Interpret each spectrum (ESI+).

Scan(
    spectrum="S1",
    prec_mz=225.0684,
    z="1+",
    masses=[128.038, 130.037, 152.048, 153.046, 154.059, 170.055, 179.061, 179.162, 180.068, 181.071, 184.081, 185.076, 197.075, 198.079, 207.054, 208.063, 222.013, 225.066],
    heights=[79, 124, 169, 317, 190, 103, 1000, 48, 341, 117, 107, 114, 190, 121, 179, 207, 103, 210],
    label=["", "", "C11H6N+ loss of C2H3NO2", "", "", "", "C12H7N2+ loss of CH2O2", "", "", "", "", "", "", "", "C13H7N2O+ loss of H2O", "", "", "C13H9N2O2+ precursor"]
)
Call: [M+H]+ of C13H8N2O2: phenazine-1-carboxylic acid, O=C(O)c1cccc2nc3ccccc3nc12. Class: Diazanaphthalenes. Confidence 0.95. Elutes at 3.5 min.
Structure candidates for C13H8N2O2 [M+H]+, most likely first: phenazine-1-carboxylic acid, O=C(O)c1cccc2nc3ccccc3nc12 0.95 | not listed 0.05

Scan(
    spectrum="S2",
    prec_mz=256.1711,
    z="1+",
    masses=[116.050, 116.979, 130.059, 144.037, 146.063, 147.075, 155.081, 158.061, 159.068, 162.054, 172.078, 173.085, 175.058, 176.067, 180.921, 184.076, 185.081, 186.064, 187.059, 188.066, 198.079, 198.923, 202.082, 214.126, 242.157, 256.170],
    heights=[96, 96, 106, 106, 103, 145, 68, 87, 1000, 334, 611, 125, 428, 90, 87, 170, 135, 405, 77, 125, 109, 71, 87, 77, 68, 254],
    label=["C8H6N+ loss of C9H16O", "", "", "", "", "", "", "C10H8NO+ loss of C7H14", "", "", "C11H10NO+ loss of C6H12", "", "", "", "", "C12H10NO+ loss of C5H12", "", "", "", "", "", "", "", "", "", "C17H22NO+ precursor"]
)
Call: The ion is C17H22NO+. Class: Quinolines and derivatives. Confidence 0.99. Elutes at 3.9 min.

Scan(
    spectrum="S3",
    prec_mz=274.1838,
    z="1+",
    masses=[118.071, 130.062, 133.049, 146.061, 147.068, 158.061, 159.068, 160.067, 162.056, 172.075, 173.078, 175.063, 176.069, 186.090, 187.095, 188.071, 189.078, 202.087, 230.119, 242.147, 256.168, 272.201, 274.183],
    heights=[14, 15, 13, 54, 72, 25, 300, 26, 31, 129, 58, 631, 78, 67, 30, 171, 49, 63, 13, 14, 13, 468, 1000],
    label=["", "", "", "C9H8NO+ loss of C8H16O", "", "", "", "", "C9H8NO2+ loss of C8H16", "C11H10NO+ loss of C6H14O", "", "", "", "C12H12NO+ loss of C5H12O", "", "C11H10NO2+ loss of C6H14", "", "C12H12NO2+ loss of C5H12", "", "", "", "", "C17H24NO2+ precursor"]
)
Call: Ion C17H24NO2+, likely [M+H]+ of C17H23NO2; structure open. Class: Quinolines and derivatives. Confidence 0.99. Elutes at 4.2 min.
Structure candidates for C17H23NO2 [M+H]+, most likely first: 1-hydroxy-2-octylquinolin-4-one, CCCCCCCCc1cc(=O)c2ccccc2n1O 0.11 | 3-hydroxy-2-octyl-1H-quinolin-4-one, CCCCCCCCc1nc2ccccc2c(O)c1O (in silico) 0.11 | 2-heptyl-1-methoxy-4(1H)-quinolinone, CCCCCCCc1cc(=O)c2ccccc2n1OC 0.07 | CCCCCCCc1[nH]c2ccccc2c(=O)c1OC (in silico) 0.03 | not listed 0.68

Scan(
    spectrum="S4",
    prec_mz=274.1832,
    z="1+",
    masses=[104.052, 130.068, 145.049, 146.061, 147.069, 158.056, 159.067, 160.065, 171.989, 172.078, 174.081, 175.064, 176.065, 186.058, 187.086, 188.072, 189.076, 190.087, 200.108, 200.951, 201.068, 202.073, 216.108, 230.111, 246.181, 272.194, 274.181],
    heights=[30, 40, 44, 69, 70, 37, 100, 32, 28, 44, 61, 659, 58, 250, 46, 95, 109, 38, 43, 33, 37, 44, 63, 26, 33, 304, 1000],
    label=["", "", "", "C9H8NO+ loss of C8H16O", "", "", "", "", "", "", "", "", "", "", "", "C11H10NO2+ loss of C6H14", "", "C11H12NO2+ loss of C6H12", "C13H14NO+ loss of C4H10O", "", "", "", "", "", "", "", "C17H24NO2+ precursor"]
)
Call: Ion C17H24NO2+, likely [M+H]+ of C17H23NO2; structure open. Class: Quinolines and derivatives. Confidence 0.95. Elutes at 4.7 min.
Structure candidates for C17H23NO2 [M+H]+, most likely first: 1-hydroxy-2-octylquinolin-4-one, CCCCCCCCc1cc(=O)c2ccccc2n1O 0.12 | 3-hydroxy-2-octyl-1H-quinolin-4-one, CCCCCCCCc1nc2ccccc2c(O)c1O (in silico) 0.09 | 4-hydroxy-3-octyl-1H-quinolin-2-one, CCCCCCCCc1c(O)c2ccccc2[nH]c1=O 0.05 | 2-heptyl-1-methoxy-4(1H)-quinolinone, CCCCCCCc1cc(=O)c2ccccc2n1OC 0.04 | not listed 0.70

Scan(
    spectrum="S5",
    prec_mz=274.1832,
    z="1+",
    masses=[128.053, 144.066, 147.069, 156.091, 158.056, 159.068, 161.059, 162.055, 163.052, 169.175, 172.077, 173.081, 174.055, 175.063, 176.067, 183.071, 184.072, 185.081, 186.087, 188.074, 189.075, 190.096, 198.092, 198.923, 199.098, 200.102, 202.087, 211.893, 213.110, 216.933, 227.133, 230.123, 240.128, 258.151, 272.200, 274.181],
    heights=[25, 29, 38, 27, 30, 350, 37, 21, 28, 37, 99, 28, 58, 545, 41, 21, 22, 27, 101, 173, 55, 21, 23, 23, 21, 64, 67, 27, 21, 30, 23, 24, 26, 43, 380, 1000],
    label=["", "", "", "", "", "", "C10H9O2+ loss of C7H15N", "", "", "", "C11H10NO+ loss of C6H14O", "", "C10H8NO2+ loss of C7H16", "", "", "", "", "", "", "", "", "", "", "", "", "", "C12H12NO2+ loss of C5H12", "", "", "", "", "", "", "C16H20NO2+ loss of CH4", "", "C17H24NO2+ precursor"]
)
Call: Ion C17H24NO2+, likely [M+H]+ of C17H23NO2; structure open. Confidence 0.95. Elutes at 3.8 min.
Structure candidates for C17H23NO2 [M+H]+, most likely first: 1-hydroxy-2-octylquinolin-4-one, CCCCCCCCc1cc(=O)c2ccccc2n1O 0.11 | 3-hydroxy-2-octyl-1H-quinolin-4-one, CCCCCCCCc1nc2ccccc2c(O)c1O (in silico) 0.11 | 2-heptyl-1-methoxy-4(1H)-quinolinone, CCCCCCCc1cc(=O)c2ccccc2n1OC 0.07 | CCCCCCCc1[nH]c2ccccc2c(=O)c1OC (in silico) 0.03 | not listed 0.68

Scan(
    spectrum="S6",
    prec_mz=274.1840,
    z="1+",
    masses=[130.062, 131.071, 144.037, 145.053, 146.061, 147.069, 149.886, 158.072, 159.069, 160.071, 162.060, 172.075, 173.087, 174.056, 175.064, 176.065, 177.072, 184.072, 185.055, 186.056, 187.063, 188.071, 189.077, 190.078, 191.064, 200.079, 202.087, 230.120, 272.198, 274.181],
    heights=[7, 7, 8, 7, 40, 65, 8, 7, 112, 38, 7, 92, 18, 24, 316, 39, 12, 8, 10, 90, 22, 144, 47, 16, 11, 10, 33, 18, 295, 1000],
    label=["", "", "", "", "C9H8NO+ loss of C8H16O", "", "", "", "", "", "", "C11H10NO+ loss of C6H14O", "", "C10H8NO2+ loss of C7H16", "", "", "", "", "", "", "", "C11H10NO2+ loss of C6H14", "", "", "", "", "C12H12NO2+ loss of C5H12", "C14H16NO2+ loss of C3H8", "", "C17H24NO2+ precursor"]
)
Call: Ion C17H24NO2+, likely [M+H]+ of C17H23NO2; structure open. Class: Quinolines and derivatives. Confidence 0.98. Elutes at 4.5 min.
Structure candidates for C17H23NO2 [M+H]+, most likely first: 1-hydroxy-2-octylquinolin-4-one, CCCCCCCCc1cc(=O)c2ccccc2n1O 0.11 | 3-hydroxy-2-octyl-1H-quinolin-4-one, CCCCCCCCc1nc2ccccc2c(O)c1O (in silico) 0.11 | 2-heptyl-1-methoxy-4(1H)-quinolinone, CCCCCCCc1cc(=O)c2ccccc2n1OC 0.07 | CCCCCCCc1[nH]c2ccccc2c(=O)c1OC (in silico) 0.03 | not listed 0.68

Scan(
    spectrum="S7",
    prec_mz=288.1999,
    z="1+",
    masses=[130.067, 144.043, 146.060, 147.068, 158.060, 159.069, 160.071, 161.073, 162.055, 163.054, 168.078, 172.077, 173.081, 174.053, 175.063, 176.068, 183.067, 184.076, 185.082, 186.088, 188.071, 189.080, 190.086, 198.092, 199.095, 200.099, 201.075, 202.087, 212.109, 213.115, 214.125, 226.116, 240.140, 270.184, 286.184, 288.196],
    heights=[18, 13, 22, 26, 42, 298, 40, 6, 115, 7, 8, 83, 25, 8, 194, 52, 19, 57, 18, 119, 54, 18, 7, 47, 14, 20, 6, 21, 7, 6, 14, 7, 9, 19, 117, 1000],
    label=["", "C9H6NO+ loss of C9H20O", "C9H8NO+ loss of C9H18O", "", "C10H8NO+ loss of C8H18O", "", "", "", "C9H8NO2+ loss of C9H18", "", "", "C11H10NO+ loss of C7H16O", "", "", "", "", "", "", "", "", "C11H10NO2+ loss of C7H16", "", "", "", "", "", "", "C12H12NO2+ loss of C6H14", "", "", "C14H16NO+ loss of C4H10O", "", "", "C18H24NO+ loss of H2O", "", "C18H26NO2+ precursor"]
)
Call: The ion is C18H26NO2+. Class: Quinolines and derivatives. Confidence 1.00. Elutes at 4.4 min.

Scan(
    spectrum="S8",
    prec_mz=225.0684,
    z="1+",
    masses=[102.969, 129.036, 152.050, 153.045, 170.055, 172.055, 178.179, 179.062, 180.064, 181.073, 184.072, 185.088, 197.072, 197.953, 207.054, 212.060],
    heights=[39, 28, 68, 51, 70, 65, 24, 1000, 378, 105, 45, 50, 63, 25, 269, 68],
    label=["", "", "C11H6N+ loss of C2H3NO2", "", "", "", "", "C12H7N2+ loss of CH2O2", "", "", "", "", "C12H9N2O+ loss of CO", "", "C13H7N2O+ loss of H2O", ""]
)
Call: [M+H]+ of C13H8N2O2: phenazine-1-carboxylic acid, O=C(O)c1cccc2nc3ccccc3nc12. Class: Diazanaphthalenes. Confidence 0.95. Elutes at 3.4 min.
Structure candidates for C13H8N2O2 [M+H]+, most likely first: phenazine-1-carboxylic acid, O=C(O)c1cccc2nc3ccccc3nc12 0.95 | not listed 0.05

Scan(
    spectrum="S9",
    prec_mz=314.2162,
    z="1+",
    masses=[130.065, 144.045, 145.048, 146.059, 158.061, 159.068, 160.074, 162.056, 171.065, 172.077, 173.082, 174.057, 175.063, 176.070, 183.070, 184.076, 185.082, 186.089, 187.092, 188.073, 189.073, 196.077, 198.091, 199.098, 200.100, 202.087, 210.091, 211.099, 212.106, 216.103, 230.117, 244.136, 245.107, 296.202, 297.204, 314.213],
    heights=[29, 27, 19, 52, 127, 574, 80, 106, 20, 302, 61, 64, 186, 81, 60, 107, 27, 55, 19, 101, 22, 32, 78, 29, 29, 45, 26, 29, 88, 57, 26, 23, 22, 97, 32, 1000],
    label=["C9H8N+ loss of C11H20O2", "C9H6NO+ loss of C11H22O", "", "C9H8NO+ loss of C11H20O", "C10H8NO+ loss of C10H20O", "", "", "C9H8NO2+ loss of C11H20", "", "C11H10NO+ loss of C9H18O", "", "C10H8NO2+ loss of C10H20", "", "C10H10NO2+ loss of C10H18", "", "C12H10NO+ loss of C8H18O", "", "", "", "", "", "", "C13H12NO+ loss of C7H16O", "", "", "C12H12NO2+ loss of C8H16", "", "", "C14H14NO+ loss of C6H14O", "C13H14NO2+ loss of C7H14", "C14H16NO2+ loss of C6H12", "", "", "C20H26NO+ loss of H2O", "", "C20H28NO2+ precursor"]
)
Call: Ion C20H28NO2+, likely [M+H]+ of C20H27NO2; structure open. Class: Quinolines and derivatives. Confidence 0.92. Elutes at 4.7 min.
Structure candidates for C20H27NO2 [M+H]+, most likely first: 2-((Z)-undec-4'-enyl)-4-hydroxyquinoline N-oxide, CCCCCCC=CCCCc1cc(O)c2ccccc2[n+]1[O-] 0.30 | not listed 0.70

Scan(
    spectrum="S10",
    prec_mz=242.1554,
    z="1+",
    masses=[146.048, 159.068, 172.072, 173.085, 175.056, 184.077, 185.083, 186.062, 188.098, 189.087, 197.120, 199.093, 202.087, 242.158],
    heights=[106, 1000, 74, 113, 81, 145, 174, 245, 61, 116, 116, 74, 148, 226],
    label=["", "", "", "", "", "C12H10NO+ loss of C4H10", "", "", "", "", "", "", "", ""]
)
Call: The ion is C16H20NO+. Confidence 0.92. Elutes at 3.6 min.

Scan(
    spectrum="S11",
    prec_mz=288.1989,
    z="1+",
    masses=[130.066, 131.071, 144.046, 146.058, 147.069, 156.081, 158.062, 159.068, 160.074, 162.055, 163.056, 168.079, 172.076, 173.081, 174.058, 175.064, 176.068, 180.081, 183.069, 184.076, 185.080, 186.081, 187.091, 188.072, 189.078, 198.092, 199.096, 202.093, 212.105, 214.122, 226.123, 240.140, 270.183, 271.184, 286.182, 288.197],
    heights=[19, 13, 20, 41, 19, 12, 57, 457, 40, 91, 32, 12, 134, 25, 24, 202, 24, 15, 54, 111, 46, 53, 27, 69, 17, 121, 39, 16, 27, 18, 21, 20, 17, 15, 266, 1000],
    label=["C9H8N+ loss of C9H18O2", "", "C9H6NO+ loss of C9H20O", "C9H8NO+ loss of C9H18O", "", "", "C10H8NO+ loss of C8H18O", "", "", "C9H8NO2+ loss of C9H18", "", "", "C11H10NO+ loss of C7H16O", "", "", "", "", "", "", "", "", "", "", "C11H10NO2+ loss of C7H16", "", "", "", "", "", "", "C15H16NO+ loss of C3H10O", "C16H18NO+ loss of C2H8O", "", "", "", "C18H26NO2+ precursor"]
)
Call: The ion is C18H26NO2+. Class: Quinolines and derivatives. Confidence 1.00. Elutes at 4.2 min.

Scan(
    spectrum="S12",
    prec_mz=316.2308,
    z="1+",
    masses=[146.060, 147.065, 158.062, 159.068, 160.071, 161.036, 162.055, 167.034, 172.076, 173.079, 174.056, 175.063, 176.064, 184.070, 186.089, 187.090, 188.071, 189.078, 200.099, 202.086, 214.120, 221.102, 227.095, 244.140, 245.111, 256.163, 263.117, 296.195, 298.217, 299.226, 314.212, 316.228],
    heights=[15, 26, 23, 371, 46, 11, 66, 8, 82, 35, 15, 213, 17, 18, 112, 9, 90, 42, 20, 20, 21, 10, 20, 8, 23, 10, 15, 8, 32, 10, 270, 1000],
    label=["C9H8NO+ loss of C11H22O", "", "C10H8NO+ loss of C10H22O", "", "", "", "C9H8NO2+ loss of C11H22", "", "C11H10NO+ loss of C9H20O", "", "C10H8NO2+ loss of C10H22", "", "", "", "", "", "C11H10NO2+ loss of C9H20", "", "", "C12H12NO2+ loss of C8H18", "", "", "", "", "", "", "", "", "C20H28NO+ loss of H2O", "", "", "C20H30NO2+ precursor"]
)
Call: Ion C20H30NO2+, likely [M+H]+ of C20H29NO2; structure open. Class: Quinolines and derivatives. Confidence 0.97. Elutes at 5.0 min.
Structure candidates for C20H29NO2 [M+H]+, most likely first: 1-hydroxy-2-undecylquinolin-4-one, CCCCCCCCCCCc1cc(=O)c2ccccc2n1O 0.46 | 3-hydroxy-2-undecyl-1H-quinolin-4-one, CCCCCCCCCCCc1[nH]c2ccccc2c(=O)c1O 0.06 | 2-decyl-1-hydroxy-3-methylquinolin-4-one, CCCCCCCCCCc1c(C)c(=O)c2ccccc2n1O 0.04 | not listed 0.44

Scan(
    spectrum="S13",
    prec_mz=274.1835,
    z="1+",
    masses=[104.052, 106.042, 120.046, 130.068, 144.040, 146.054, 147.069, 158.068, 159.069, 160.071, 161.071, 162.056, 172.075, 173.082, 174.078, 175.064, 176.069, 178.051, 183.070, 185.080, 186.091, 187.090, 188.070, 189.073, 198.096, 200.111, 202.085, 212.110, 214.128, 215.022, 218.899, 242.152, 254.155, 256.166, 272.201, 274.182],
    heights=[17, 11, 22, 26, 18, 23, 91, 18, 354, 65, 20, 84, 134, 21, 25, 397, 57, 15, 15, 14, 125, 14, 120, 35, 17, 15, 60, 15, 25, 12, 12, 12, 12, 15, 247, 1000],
    label=["", "", "C7H6NO+ loss of C10H18O", "", "", "", "", "", "", "", "", "C9H8NO2+ loss of C8H16", "C11H10NO+ loss of C6H14O", "", "", "", "", "", "", "", "C12H12NO+ loss of C5H12O", "", "C11H10NO2+ loss of C6H14", "", "", "", "C12H12NO2+ loss of C5H12", "", "", "", "", "", "", "", "", "C17H24NO2+ precursor"]
)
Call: Ion C17H24NO2+, likely [M+H]+ of C17H23NO2; structure open. Confidence 0.95. Elutes at 4.0 min.
Structure candidates for C17H23NO2 [M+H]+, most likely first: 1-hydroxy-2-octylquinolin-4-one, CCCCCCCCc1cc(=O)c2ccccc2n1O 0.11 | 3-hydroxy-2-octyl-1H-quinolin-4-one, CCCCCCCCc1nc2ccccc2c(O)c1O (in silico) 0.11 | 2-heptyl-1-methoxy-4(1H)-quinolinone, CCCCCCCc1cc(=O)c2ccccc2n1OC 0.07 | CCCCCCCc1[nH]c2ccccc2c(=O)c1OC (in silico) 0.03 | not listed 0.68

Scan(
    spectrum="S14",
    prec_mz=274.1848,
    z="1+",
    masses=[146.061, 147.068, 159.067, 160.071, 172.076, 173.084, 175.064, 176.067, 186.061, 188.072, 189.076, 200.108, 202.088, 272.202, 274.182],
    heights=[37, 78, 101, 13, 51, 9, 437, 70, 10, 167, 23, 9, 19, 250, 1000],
    label=["C9H8NO+ loss of C8H16O", "", "", "", "C11H10NO+ loss of C6H14O", "", "", "", "", "C11H10NO2+ loss of C6H14", "", "", "C12H12NO2+ loss of C5H12", "", "C17H24NO2+ precursor"]
)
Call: Ion C17H24NO2+, likely [M+H]+ of C17H23NO2; structure open. Class: Quinolines and derivatives. Confidence 0.99. Elutes at 4.4 min.
Structure candidates for C17H23NO2 [M+H]+, most likely first: 1-hydroxy-2-octylquinolin-4-one, CCCCCCCCc1cc(=O)c2ccccc2n1O 0.11 | 3-hydroxy-2-octyl-1H-quinolin-4-one, CCCCCCCCc1nc2ccccc2c(O)c1O (in silico) 0.11 | 2-heptyl-1-methoxy-4(1H)-quinolinone, CCCCCCCc1cc(=O)c2ccccc2n1OC 0.07 | CCCCCCCc1[nH]c2ccccc2c(=O)c1OC (in silico) 0.03 | not listed 0.68

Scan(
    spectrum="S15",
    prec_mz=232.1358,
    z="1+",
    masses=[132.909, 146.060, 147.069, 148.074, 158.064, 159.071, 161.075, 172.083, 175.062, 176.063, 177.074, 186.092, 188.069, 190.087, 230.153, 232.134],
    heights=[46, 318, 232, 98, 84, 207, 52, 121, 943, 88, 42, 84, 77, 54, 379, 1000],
    label=["", "C9H8NO+ loss of C5H10O", "", "", "", "", "", "", "", "", "", "C12H12NO+ loss of C2H6O", "C11H10NO2+ loss of C3H8", "C11H12NO2+ loss of C3H6", "", "C14H18NO2+ precursor"]
)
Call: Ion C14H18NO2+, likely [M+H]+ of C14H17NO2; structure open. Class: Quinolines and derivatives. Confidence 0.95. Elutes at 3.5 min.
Structure candidates for C14H17NO2 [M+H]+, most likely first: 3-hydroxy-2-pentyl-1H-quinolin-4-one, CCCCCc1nc2ccccc2c(O)c1O (in silico) 0.17 | not listed 0.83

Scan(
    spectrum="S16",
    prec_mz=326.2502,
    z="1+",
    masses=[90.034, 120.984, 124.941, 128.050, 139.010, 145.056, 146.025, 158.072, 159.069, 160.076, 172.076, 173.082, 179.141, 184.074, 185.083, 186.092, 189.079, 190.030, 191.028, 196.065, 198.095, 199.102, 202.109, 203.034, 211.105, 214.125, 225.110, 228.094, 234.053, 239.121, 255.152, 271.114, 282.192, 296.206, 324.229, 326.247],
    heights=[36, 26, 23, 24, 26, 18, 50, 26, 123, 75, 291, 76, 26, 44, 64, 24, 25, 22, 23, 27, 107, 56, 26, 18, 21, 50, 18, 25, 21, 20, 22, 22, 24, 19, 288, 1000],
    label=["C6H4N+", "", "", "C9H6N+ loss of C13H26O", "", "", "", "", "", "C10H10NO+ loss of C12H22", "C11H10NO+ loss of C11H22", "", "C12H19O+ loss of C10H13N", "C12H10NO+ loss of C10H22", "", "C12H12NO+ loss of C10H20", "", "", "", "", "", "", "", "", "", "", "", "", "", "", "", "", "", "", "", "C22H32NO+ precursor"]
)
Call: Ion C22H32NO+, likely [M+H]+ of C22H31NO; structure open. Class: Quinolines and derivatives. Confidence 0.93. Elutes at 5.0 min.
Structure candidates for C22H31NO [M+H]+, most likely first: 2-[(E)-tridec-4-enyl]-1H-quinolin-4-one, CCCCCCCCC=CCCCc1cc(=O)c2ccccc2[nH]1 0.30 | 3-[(E)-dodec-1-enyl]-2-methyl-1H-quinolin-4-one, CCCCCCCCCCC=Cc1c(C)[nH]c2ccccc2c1=O 0.05 | not listed 0.65

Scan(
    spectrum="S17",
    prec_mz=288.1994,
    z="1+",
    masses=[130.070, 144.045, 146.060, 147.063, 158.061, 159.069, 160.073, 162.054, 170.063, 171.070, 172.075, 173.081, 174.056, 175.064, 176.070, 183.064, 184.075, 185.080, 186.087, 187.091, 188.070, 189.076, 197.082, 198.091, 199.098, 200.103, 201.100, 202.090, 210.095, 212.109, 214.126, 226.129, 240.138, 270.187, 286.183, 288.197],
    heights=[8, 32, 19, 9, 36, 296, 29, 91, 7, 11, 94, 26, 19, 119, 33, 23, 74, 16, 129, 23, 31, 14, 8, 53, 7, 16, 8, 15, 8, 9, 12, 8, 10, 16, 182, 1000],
    label=["", "C9H6NO+ loss of C9H20O", "C9H8NO+ loss of C9H18O", "", "C10H8NO+ loss of C8H18O", "", "", "C9H8NO2+ loss of C9H18", "", "", "C11H10NO+ loss of C7H16O", "", "C10H8NO2+ loss of C8H18", "", "C10H10NO2+ loss of C8H16", "", "", "", "", "", "C11H10NO2+ loss of C7H16", "", "", "", "", "", "", "", "", "", "", "", "", "C18H24NO+ loss of H2O", "", "C18H26NO2+ precursor"]
)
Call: The ion is C18H26NO2+. Confidence 1.00. Elutes at 4.2 min.

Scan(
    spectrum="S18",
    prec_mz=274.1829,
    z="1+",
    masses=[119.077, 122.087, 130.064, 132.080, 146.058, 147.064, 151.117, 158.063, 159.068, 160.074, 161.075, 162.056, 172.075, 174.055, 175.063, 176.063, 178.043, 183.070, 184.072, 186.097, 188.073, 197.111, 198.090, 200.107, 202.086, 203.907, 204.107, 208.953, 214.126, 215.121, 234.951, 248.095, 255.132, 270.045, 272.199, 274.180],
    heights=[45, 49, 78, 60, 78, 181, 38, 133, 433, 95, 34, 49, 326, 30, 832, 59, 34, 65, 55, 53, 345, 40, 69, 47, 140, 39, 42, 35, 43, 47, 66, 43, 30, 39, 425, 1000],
    label=["", "", "C9H8N+ loss of C8H16O2", "C9H10N+ loss of C8H14O2", "", "", "", "", "", "", "", "C9H8NO2+ loss of C8H16", "C11H10NO+ loss of C6H14O", "", "", "", "", "", "", "", "", "", "", "C13H14NO+ loss of C4H10O", "C12H12NO2+ loss of C5H12", "", "", "", "", "", "", "", "", "", "", "C17H24NO2+ precursor"]
)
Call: Ion C17H24NO2+, likely [M+H]+ of C17H23NO2; structure open. Class: Quinolines and derivatives. Confidence 0.94. Elutes at 3.7 min.
Structure candidates for C17H23NO2 [M+H]+, most likely first: 1-hydroxy-2-octylquinolin-4-one, CCCCCCCCc1cc(=O)c2ccccc2n1O 0.11 | 3-hydroxy-2-octyl-1H-quinolin-4-one, CCCCCCCCc1nc2ccccc2c(O)c1O (in silico) 0.11 | 2-heptyl-1-methoxy-4(1H)-quinolinone, CCCCCCCc1cc(=O)c2ccccc2n1OC 0.07 | CCCCCCCc1[nH]c2ccccc2c(=O)c1OC (in silico) 0.03 | not listed 0.68

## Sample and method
Organism: Pseudomonas aeruginosa
Acquired on: microTOF LC
Study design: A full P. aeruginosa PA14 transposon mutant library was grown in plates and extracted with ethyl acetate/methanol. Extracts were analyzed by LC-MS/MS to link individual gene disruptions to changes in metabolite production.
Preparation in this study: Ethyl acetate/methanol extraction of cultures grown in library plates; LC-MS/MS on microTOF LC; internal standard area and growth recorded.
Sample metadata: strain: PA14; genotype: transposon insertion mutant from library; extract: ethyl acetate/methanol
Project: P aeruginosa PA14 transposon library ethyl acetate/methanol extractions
